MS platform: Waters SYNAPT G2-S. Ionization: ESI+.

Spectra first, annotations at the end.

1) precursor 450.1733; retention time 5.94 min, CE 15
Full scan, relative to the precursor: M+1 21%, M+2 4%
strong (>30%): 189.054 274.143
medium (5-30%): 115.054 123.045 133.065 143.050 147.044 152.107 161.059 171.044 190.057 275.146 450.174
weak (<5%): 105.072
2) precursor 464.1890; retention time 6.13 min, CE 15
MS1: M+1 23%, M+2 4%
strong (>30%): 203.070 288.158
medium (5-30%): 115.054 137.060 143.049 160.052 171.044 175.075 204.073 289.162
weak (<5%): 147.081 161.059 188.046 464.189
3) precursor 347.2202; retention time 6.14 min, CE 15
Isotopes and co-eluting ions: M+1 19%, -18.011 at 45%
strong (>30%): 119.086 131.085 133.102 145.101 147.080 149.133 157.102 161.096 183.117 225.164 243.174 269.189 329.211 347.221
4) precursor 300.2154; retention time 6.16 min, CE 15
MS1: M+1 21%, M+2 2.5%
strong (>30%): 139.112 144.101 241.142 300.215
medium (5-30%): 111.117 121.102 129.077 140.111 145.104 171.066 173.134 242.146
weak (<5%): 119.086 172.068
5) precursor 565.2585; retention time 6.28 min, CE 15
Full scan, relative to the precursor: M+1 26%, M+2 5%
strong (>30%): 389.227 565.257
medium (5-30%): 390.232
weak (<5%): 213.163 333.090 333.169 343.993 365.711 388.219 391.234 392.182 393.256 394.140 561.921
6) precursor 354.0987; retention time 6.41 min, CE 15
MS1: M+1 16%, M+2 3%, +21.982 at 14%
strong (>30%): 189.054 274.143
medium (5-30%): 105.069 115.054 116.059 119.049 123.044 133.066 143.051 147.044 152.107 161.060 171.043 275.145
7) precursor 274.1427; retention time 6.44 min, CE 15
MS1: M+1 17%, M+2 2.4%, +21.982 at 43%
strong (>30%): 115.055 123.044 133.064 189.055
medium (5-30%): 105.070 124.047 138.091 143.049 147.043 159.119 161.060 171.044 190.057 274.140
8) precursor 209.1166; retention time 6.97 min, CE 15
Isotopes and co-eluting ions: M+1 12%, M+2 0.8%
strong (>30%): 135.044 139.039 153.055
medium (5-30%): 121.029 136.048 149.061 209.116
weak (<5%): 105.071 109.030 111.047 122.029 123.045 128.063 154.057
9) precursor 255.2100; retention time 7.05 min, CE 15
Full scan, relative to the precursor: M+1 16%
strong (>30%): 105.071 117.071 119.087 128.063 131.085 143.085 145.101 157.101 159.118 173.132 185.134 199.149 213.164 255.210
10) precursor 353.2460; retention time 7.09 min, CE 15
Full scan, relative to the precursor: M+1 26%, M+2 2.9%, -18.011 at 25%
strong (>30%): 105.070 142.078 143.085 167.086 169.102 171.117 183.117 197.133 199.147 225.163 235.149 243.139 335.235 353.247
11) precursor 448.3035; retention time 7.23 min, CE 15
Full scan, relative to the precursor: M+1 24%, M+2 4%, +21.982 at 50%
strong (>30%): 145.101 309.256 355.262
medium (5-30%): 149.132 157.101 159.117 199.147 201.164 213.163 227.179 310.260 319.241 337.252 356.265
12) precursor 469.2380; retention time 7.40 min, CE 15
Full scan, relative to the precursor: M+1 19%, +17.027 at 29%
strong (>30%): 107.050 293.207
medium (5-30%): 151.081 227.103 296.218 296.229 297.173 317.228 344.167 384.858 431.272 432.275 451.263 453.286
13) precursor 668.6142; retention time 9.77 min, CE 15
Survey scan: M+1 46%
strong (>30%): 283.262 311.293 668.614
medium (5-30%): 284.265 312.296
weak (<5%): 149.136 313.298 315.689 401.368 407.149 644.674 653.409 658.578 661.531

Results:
1 (450.1733): C22H28NO9+; most likely C22H27NO9 as [M+H]+. No structure assigned. Likely class: Organooxygen compounds. (p = 0.99).
Chance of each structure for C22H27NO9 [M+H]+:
- O=C(O)C1OC(Oc2cc(C=CC=CC(=O)N3CCCCC3)ccc2O)C(O)C(O)C1O (11%)
- O=C(O)C1OC(Oc2ccc(C=CC=CC(=O)N3CCCCC3)cc2O)C(O)C(O)C1O (in silico) (6%)
- none of these (83%)
Peaks:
- m/z 115.054 C9H7+
- m/z 123.045 C7H7O2+
- m/z 133.065 C9H9O+
- m/z 143.050 C10H7O+
- m/z 147.044 C9H7O2+
- m/z 152.107 C9H14NO+
- m/z 161.059 C10H9O2+
- m/z 171.044 C11H7O2+
- m/z 189.054 C11H9O3+
- m/z 274.143 C16H20NO3+
- m/z 450.174 C22H28NO9+ precursor
2 (464.1890): C23H30NO9+; most likely C23H29NO9 as [M+H]+. No structure assigned. Likely class: Organooxygen compounds.
Chance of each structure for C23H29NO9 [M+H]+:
- COc1cc(C=CC=CC(=O)N2CCCCC2)ccc1OC1OC(C(=O)O)C(O)C(O)C1O (in silico) (21%)
- COc1ccc(C=CC=CC(=O)N2CCCCC2)cc1OC1OC(C(=O)O)C(O)C(O)C1O (in silico) (3%)
- none of these (76%)
Peaks:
- m/z 115.054 C9H7+
- m/z 137.060 C8H9O2+
- m/z 143.049 C10H7O+
- m/z 171.044 C11H7O2+
- m/z 175.075 C11H11O2+
- m/z 203.070 C12H11O3+
- m/z 288.158 C17H22NO3+
- m/z 464.189 C23H30NO9+ precursor
3 (347.2202): Ion formula C21H31O4+; adduct and structure open. (p = 1.00).
Chance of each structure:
- Tetrahydrocortisone, CC12CCC(O)CC1CCC1C2C(=O)CC2(C)C1CCC2(O)C(=O)CO as [M+H-H2O]+ (30%)
- CC12CCCC=C1CCC1C2C(=O)CC2(C)C1CCC2(O)C(=O)CO as [M+H]+ (25%)
- CC1=C(C=CC2=CCCC3(C)C2CCC3(O)C(=O)CO)CC(O)CC1 as [M+H]+ (16%)
- 21-hydroxy-5beta-pregnane-3,11,20-trione, CC12CC(=O)C3C(CCC4CC(=O)CCC43C)C1CCC2C(=O)CO as [M+H]+ (8%)
- none of these (21%)
Peaks:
- m/z 119.086 C9H11+
- m/z 131.085 C10H11+
- m/z 133.102 C10H13+
- m/z 145.101 C11H13+
- m/z 147.080 C10H11O+
- m/z 149.133 C11H17+
- m/z 157.102 C12H13+
- m/z 161.096 C11H13O+
- m/z 183.117 C14H15+
- m/z 225.164 C17H21+
- m/z 243.174 C17H23O+
- m/z 269.189 C19H25O+ (C2H6O3 lost)
- m/z 329.211 C21H29O3+ (H2O lost)
- m/z 347.221 C21H31O4+ precursor
4 (300.2154): Ion formula C16H30NO4+; adduct and structure open. Likely class: Fatty Acyls. (p = 1.00).
Peaks:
- m/z 111.117 C8H15+
- m/z 119.086 C9H11+
- m/z 121.102 C9H13+
- m/z 139.112 C9H15O+
- m/z 144.101 C7H14NO2+
- m/z 171.066 C8H11O4+
- m/z 241.142 C13H21O4+ (C3H9N lost)
- m/z 300.215 C16H30NO4+ precursor
5 (565.2585): C27H42NaO11+; most likely C27H42O11 as [M+Na]+. No structure assigned. Likely class: Steroids and steroid derivatives.
Chance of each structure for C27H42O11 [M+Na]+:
- Cortolone-3-glucuronide, CC12CC(OC3OC(C(=O)O)C(O)C(O)C3O)CCC1CCC1C2C(=O)CC2(C)C1CCC2(O)C(O)CO (21%)
- CC12CCC(O)CC1CCC1C2C(O)CC2(C)C1CCC2(O)C(=O)COC1OC(C(=O)O)C(O)C(O)C1O (11%)
- CC12CCC(OC3OC(C(=O)O)C(O)C(O)C3O)CC1CCC1C2C(O)CC2(C)C1CCC2(O)C(=O)CO (8%)
- CC12CC(=O)C(OC3OC(C(=O)O)C(O)C(O)C3O)CC1CCC1C2C(O)CC2(C)C1CCC2(O)CCO (5%)
- none of these (55%)
Peaks:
- m/z 389.227 C21H34NaO5+
- m/z 565.257 C27H42NaO11+ precursor
6 (354.0987): C16H20NO6S+; most likely C16H19NO6S as [M+H]+. No structure assigned. (p = 0.96).
Chance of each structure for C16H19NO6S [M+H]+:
- O=C(C=CC=Cc1ccc(O)c(OS(=O)(=O)O)c1)N1CCCCC1 (in silico) (8%)
- O=C(C=CC=Cc1ccc(OS(=O)(=O)O)c(O)c1)N1CCCCC1 (in silico) (7%)
- none of these (85%)
Peaks:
- m/z 105.069 C8H9+
- m/z 115.054 C9H7+
- m/z 119.049 C8H7O+
- m/z 123.044 C7H7O2+
- m/z 133.066 C9H9O+
- m/z 147.044 C9H7O2+
- m/z 152.107 C9H14NO+
- m/z 161.060 C10H9O2+
- m/z 171.043 C11H7O2+
- m/z 189.054 C11H9O3+
- m/z 274.143 C16H20NO3+ (SO3 lost)
7 (274.1427): Ion formula C16H20NO3+; adduct and structure open.
Peaks:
- m/z 105.070 C8H9+
- m/z 115.055 C9H7+
- m/z 123.044 C7H7O2+
- m/z 133.064 C9H9O+
- m/z 138.091 C8H12NO+
- m/z 143.049 C10H7O+
- m/z 147.043 C9H7O2+
- m/z 161.060 C10H9O2+
- m/z 171.044 C11H7O2+
- m/z 189.055 C11H9O3+ (C5H11N lost)
8 (209.1166): Ion formula C12H17O3+; adduct and structure open. (p = 1.00).
Peaks:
- m/z 121.029 C7H5O2+ (C5H12O lost)
- m/z 135.044 C8H7O2+ (C4H10O lost)
- m/z 139.039 C7H7O3+ (C5H10 lost)
- m/z 149.061 C9H9O2+ (C3H8O lost)
- m/z 153.055 C8H9O3+ (C4H8 lost)
- m/z 209.116 C12H17O3+ precursor
9 (255.2100): Ion formula C19H27+; adduct and structure open.
Peaks:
- m/z 105.071 C8H9+
- m/z 117.071 C9H9+
- m/z 119.087 C9H11+
- m/z 131.085 C10H11+
- m/z 143.085 C11H11+
- m/z 145.101 C11H13+
- m/z 157.101 C12H13+ (C7H14 lost)
- m/z 159.118 C12H15+ (C7H12 lost)
- m/z 173.132 C13H17+ (C6H10 lost)
- m/z 185.134 C14H17+ (C5H10 lost)
- m/z 199.149 C15H19+ (C4H8 lost)
- m/z 213.164 C16H21+ (C3H6 lost)
- m/z 255.210 C19H27+ precursor
10 (353.2460): Ion formula C24H33O2+; adduct and structure open. Likely class: Steroids and steroid derivatives.
Peaks:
- m/z 105.070 C8H9+
- m/z 143.085 C11H11+
- m/z 167.086 C13H11+
- m/z 169.102 C13H13+
- m/z 171.117 C13H15+
- m/z 183.117 C14H15+
- m/z 197.133 C15H17+
- m/z 199.147 C15H19+
- m/z 225.163 C17H21+
- m/z 235.149 C18H19+
- m/z 243.139 C16H19O2+
- m/z 335.235 C24H31O+ (H2O lost)
- m/z 353.247 C24H33O2+ precursor
11 (448.3035): Ion formula C26H42NO5+; adduct and structure open. Likely class: Steroids and steroid derivatives.
Peaks:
- m/z 145.101 C11H13+
- m/z 149.132 C11H17+
- m/z 157.101 C12H13+
- m/z 159.117 C12H15+
- m/z 199.147 C15H19+
- m/z 201.164 C15H21+
- m/z 213.163 C16H21+
- m/z 227.179 C17H23+
- m/z 309.256 C23H33+
- m/z 319.241 C24H31+
- m/z 337.252 C24H33O+
- m/z 355.262 C24H35O2+ (C2H7NO3 lost)
12 (469.2380): C21H34FN6O3S+ fits the precursor and fragments; [M+H]+ of C21H33FN6O3S. Structure not assigned.
13 (668.6142): Best ion formula, uncertain: C41H82NO5+.
Peaks:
- m/z 283.262 C18H35O2+
- m/z 311.293 C20H39O2+
- m/z 668.614 C41H82NO5+ precursor
